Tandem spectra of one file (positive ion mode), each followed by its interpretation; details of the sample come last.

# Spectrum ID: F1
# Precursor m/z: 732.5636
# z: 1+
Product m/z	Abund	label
245.2293	43
250.2512	27
262.2525	244	C18H32N+
263.2403	84
268.2641	23
272.2579	84	C16H34NO2+
280.2633	394	C18H34NO+
281.2697	76
298.2744	231	C18H36NO2+
299.2773	40
314.2696	33
316.2839	58	C18H38NO3+
317.2870	23
516.4818	62
517.4821	31
534.4910	238	C34H64NO3+ (C6H14O7 lost)
535.4919	74
552.4985	1000	C34H66NO4+ (C6H12O6 lost)
553.5035	389
554.5084	68
570.5091	448	C34H68NO5+ (C6H10O5 lost)
571.5125	201
572.5142	27
595.4755	41	C32H67O9+ (C8H11NO lost)
603.5410	38
728.9958	79
729.5009	66
730.0053	26
$$$$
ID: Ion C40H78NO10+, likely [M+H]+ of C40H77NO10; structure open. Likely class: Sphingolipids. Confidence 0.99. It comes off at 9.7 min.

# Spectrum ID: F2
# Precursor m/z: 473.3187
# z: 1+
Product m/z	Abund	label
147.1169	42	C11H15+
173.0365	36
249.0662	197
305.1298	507	C17H22O3P+ (C12H24 lost)
306.1331	143
361.1930	1000	C21H30O3P+ (C8H16 lost)
362.1961	333
363.1964	50
417.2549	184	C25H38O3P+ (C4H8 lost)
418.2603	93
473.3178	39	C29H46O3P+ (precursor)
$$$$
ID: Ion C29H46O3P+, likely [M+H]+ of C29H45O3P; structure open. Confidence 0.94. It comes off at 9.8 min.
Ranked candidates for C29H45O3P [M+H]+: CC(C)(C)c1ccc(OP(C)(=O)Oc2ccc(C(C)(C)C)cc2C(C)(C)C)c(C(C)(C)C)c1 0.25 | bis(2,4-ditert-butylphenyl) methyl phosphite, COP(Oc1ccc(C(C)(C)C)cc1C(C)(C)C)Oc1ccc(C(C)(C)C)cc1C(C)(C)C 0.14 | Cc1cc(C(C)(C)C)c(OP(O)Oc2ccc(C(C)(C)C)cc2C(C)(C)C)c(C(C)(C)C)c1 0.11 | other 0.50

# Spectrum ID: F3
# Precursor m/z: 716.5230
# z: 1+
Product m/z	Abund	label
95.0848	62	C7H11+
121.1025	59
133.0998	74
149.0005	65	C4H6O4P+
183.0417	86	C5H12O5P+
239.2364	78	C16H31O+
245.2259	112	C18H29+
261.2203	64	C18H29O+
262.2543	240	C18H32N+
263.2394	74
280.2661	68
335.2593	55	C21H35O3+
516.4882	54
534.4896	84	C34H64NO3+ (C5H11O5P lost)
535.4876	52
536.5023	131	C34H66NO3+ (C5H9O5P lost)
537.5096	74
554.5145	71	C34H68NO4+ (C5H7O4P lost)
573.4910	235	C37H65O4+ (C2H10NO4P lost)
574.4926	67
575.5029	1000	C37H67O4+ (C2H8NO4P lost)
576.5066	441
577.5162	118	C37H69O4+ (C2H6NO4P lost)
587.5043	412	C38H67O4+ (CH8NO4P lost)
588.5102	224	C34H71NO4P+ (C5H4O4 lost)
589.5043	82
595.4741	176	C35H66NO4P+•
599.5084	63
$$$$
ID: PE 34:2, C39H74NO8P, [M+H]+; phosphatidylethanolamine by its class-specific fragments. It comes off at 9.9 min.

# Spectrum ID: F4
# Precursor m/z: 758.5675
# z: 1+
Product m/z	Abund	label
86.0969	12
124.9994	23
184.0737	1000	C5H15NO4P+
185.0769	69
263.1655	23
573.4856	31
575.5024	52	C37H67O4+ (C5H14NO4P lost)
576.5043	15
585.4121	12
631.4555	23
755.4560	20
756.4622	13
756.5560	46
758.5673	82	C42H81NO8P+ (precursor)
$$$$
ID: Lipid: PC 34:2 (C42H80NO8P, [M+H]+). It comes off at 9.9 min.

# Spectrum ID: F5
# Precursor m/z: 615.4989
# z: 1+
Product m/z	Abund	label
93.0723	44
95.0869	87
109.1027	74
119.0851	44	C9H11+
121.1020	46	C9H13+
123.1170	64	C9H15+
133.1005	69	C10H13+
135.1186	92
137.1329	47	C10H17+
147.1160	79
149.1329	112	C11H17+
159.1162	53	C12H15+
161.1325	61	C12H17+
163.1475	43	C12H19+
175.1475	47	C13H19+
259.2040	68
261.2220	223	C18H29O+
263.2370	61	C18H31O+
335.2583	254	C21H35O3+
336.2610	82
337.2748	340	C21H37O3+
338.2778	98
339.2869	62
523.4552	73
541.4611	73	C36H61O3+ (C3H6O2 lost)
597.4862	177	C39H65O4+ (H2O lost)
598.4944	103	C39H66O4+•
615.5000	1000	C39H67O5+ (precursor)
$$$$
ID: Ion formula probably C39H67O5+. It comes off at 9.9 min.

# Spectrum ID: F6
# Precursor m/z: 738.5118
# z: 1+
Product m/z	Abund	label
81.0701	18
95.0854	37
107.0833	18
109.1007	26
121.0999	32
123.1169	41	C9H15+
133.1032	21
135.1164	28
148.9971	16
183.0387	20
261.2215	32
263.2350	37
264.2393	16
306.2802	22
317.2479	20
319.2641	16
335.2614	37
337.2739	36
575.5013	22
595.4699	20
597.4891	1000	C39H65O4+ (C2H8NO4P lost)
598.4911	463
599.4975	94
601.5185	37
603.5359	18
611.4484	16
735.4435	22
736.5377	18
$$$$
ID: Fragments are those of a phosphatidylethanolamine. Mass fits PE 36:5, C41H72NO8P, as [M+H]+. It comes off at 10.1 min.

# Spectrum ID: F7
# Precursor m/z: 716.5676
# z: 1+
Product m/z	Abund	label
95.0861	11
107.0862	10
121.1012	27
135.1169	24
247.2412	44	C18H31+
254.2480	12
264.2685	107	C18H34N+
265.2728	19
272.2588	114	C16H34NO2+
273.2627	24
282.2794	250	C18H36NO+
283.2823	44
300.2898	38
518.4939	69	C34H64NO2+ (C6H14O7 lost)
519.4974	25
536.5042	1000	C34H66NO3+ (C6H12O6 lost)
537.5077	388
538.5105	63
554.5151	275	C34H68NO4+ (C6H10O5 lost)
555.5183	105
556.5220	21
575.5030	50	C37H67O4+ (C3H11NO5 lost)
576.5080	20
$$$$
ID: Ion C40H78NO9+, likely [M+H]+ of C40H77NO9; structure open. Confidence 0.99. It comes off at 10.1 min.

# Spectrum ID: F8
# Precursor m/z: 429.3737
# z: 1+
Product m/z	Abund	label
109.1025	27
135.0796	34
137.0957	31
149.0953	99	C10H13O+
151.0774	47
161.0964	29
163.1126	153	C11H15O+
164.1151	28
165.0911	1000	C10H13O2+
166.0944	108
167.0700	67
173.1332	39
175.1088	29
177.0908	185	C11H13O2+
177.1257	32
178.0941	32
187.1106	51
191.1060	150	C12H15O2+
201.1261	40
203.1063	30
205.1225	162	C13H17O2+
219.1393	92	C14H19O2+
233.1530	66	C15H21O2+ (C14H28 lost)
247.1703	68	C16H23O2+ (C13H26 lost)
289.2159	36
303.2296	30
401.3453	38
429.3729	182	C29H49O2+ (precursor)
$$$$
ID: The ion is C29H49O2+. Confidence 0.99. It comes off at 10.7 min.

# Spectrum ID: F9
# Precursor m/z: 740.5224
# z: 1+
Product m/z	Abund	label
95.0863	29
109.1010	28
121.0995	30
123.1154	38
133.1007	24
135.1181	40
147.1188	37
183.0423	46	C5H12O5P+
245.2260	24
263.2376	92	C18H31O+
264.2420	25
306.2799	52	C20H36NO+
307.2830	26
337.2744	83	C21H37O3+
465.2386	27
573.4892	98	C37H65O4+ (C4H10NO4P lost)
574.4834	24
595.4766	26
597.4881	65
598.4948	23
599.5038	1000	C39H67O4+ (C2H8NO4P lost)
600.5071	425
601.5129	159
602.5213	41
611.4642	30
619.4580	32
737.4503	21
738.4803	23
$$$$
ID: [M+H]+ of PE 36:4, C41H74NO8P (rule-based lipid annotation). It comes off at 10.8 min.

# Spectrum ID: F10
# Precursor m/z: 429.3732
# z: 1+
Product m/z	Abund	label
135.0801	34
136.0866	22
137.0962	51	C9H13O+
139.0751	18
149.0962	96	C10H13O+
163.1122	117	C11H15O+
164.0831	121	C10H12O2+•
165.0909	1000	C10H13O2+
166.0944	106
173.0965	16
175.1114	38
177.0912	139	C11H13O2+
177.1282	25
178.0948	21
187.1118	27
191.1068	127	C12H15O2+
192.1107	16
201.1277	24
205.1223	157	C13H17O2+
206.1243	20
219.1381	76	C14H19O2+
233.1532	32
247.1702	20
275.2009	18
289.2162	21
303.2316	16
401.3418	17
429.3735	128	C29H49O2+ (precursor)
$$$$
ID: The ion is C29H49O2+. Confidence 0.98. It comes off at 11.1 min.
Ranked candidates for C29H48O2 [M+H]+: Cc1c(C)c2c(c(C)c1O)CCC(C)(C=CCC(C)CCCC(C)CCCC(C)C)O2 0.26 | other 0.74

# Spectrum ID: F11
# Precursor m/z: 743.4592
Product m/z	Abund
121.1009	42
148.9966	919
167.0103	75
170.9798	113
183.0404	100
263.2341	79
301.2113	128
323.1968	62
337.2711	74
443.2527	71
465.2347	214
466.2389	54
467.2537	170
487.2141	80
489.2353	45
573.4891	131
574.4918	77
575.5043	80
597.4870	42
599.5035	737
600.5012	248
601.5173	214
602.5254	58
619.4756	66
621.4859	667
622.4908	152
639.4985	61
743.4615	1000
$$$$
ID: Not annotated. It comes off at 11.5 min.

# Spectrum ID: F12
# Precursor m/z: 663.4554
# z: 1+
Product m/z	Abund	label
117.0898	16
291.2341	13
307.1099	17
351.2232	14
363.1644	16
380.2423	20
383.1408	40	C22H24O4P+
384.1424	25
409.7709	14
438.2834	14
439.2045	243	C26H32O4P+
440.2077	71
441.2066	23
495.2660	1000	C30H40O4P+ (C12H24 lost)
496.2697	338
496.3341	34
497.2726	60
551.3297	739	C34H48O4P+ (C8H16 lost)
552.3328	289
553.3358	46
554.3359	13
607.3917	478	C38H56O4P+ (C4H8 lost)
608.3935	205
609.3992	58
661.5065	16
663.4551	144	C42H64O4P+ (precursor)
$$$$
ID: Tris(2,4-di-tert-butylphenyl)phosphate, C42H63O4P, [M+H]+, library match (level 2). SMILES CC(C)(C)c1ccc(OP(=O)(Oc2ccc(C(C)(C)C)cc2C(C)(C)C)Oc2ccc(C(C)(C)C)cc2C(C)(C)C)c(C(C)(C)C)c1. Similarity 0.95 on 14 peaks. It comes off at 11.8 min.

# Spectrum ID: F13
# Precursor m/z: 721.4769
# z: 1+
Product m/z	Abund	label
81.0706	20
95.0861	22
109.1033	20
121.1018	27
123.1156	16
135.1154	23
148.9971	1000	C2H7NaO4P+
150.0013	30
167.0089	82	C2H9NaO5P+
239.2357	41
261.2215	24
443.2538	48
461.2652	26
465.2386	100	C23H39NaO6P+
466.2401	24
467.2533	31
573.4881	247
574.4910	106
575.5013	138
576.5054	57
595.4701	545
596.4727	211
597.4839	190	C37H66NaO4+ (C2H5O4P lost)
598.4886	61
599.4990	24
613.4836	40
614.4857	17
721.4770	625	C39H71NaO8P+ (precursor)
$$$$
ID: Ion C39H71NaO8P+, likely [M+Na]+ of C39H71O8P; structure open. Confidence 0.99. It comes off at 12.3 min.
Ranked candidates for C39H71O8P [M+Na]+: CCC=CCC=CCC=CCCCCCCCC(=O)OC(COC(=O)CCCCCCCCCCCCCCC)COP(=O)(O)OCC 0.30 | CCC=CCC=CCC=CCCCCCCCC(=O)OCC(COP(=O)(O)OCC)OC(=O)CCCCCCCCCCCCCCC (in silico) 0.06 | CCCCC=CCCCCCCCC(=O)OCC(COP(=O)(O)OCC)OC(=O)CCCCCCCCCC=CCC=CCCCCC 0.05 | other 0.59

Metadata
Source given for the study: food metagenome
Mass spectrometer: maXis
Study design: Untargeted LC-MS/MS foodomics survey of many different foods (plants, meats, fish, teas, nuts) extracted with ethanol. Each sample is a different food item, so the design is a catalogue of food types rather than an intervention.
Material: blood orange peel
Setting: food
Food type: Orange_peel
Method: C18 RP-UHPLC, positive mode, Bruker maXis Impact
Extract: ethanol
Project: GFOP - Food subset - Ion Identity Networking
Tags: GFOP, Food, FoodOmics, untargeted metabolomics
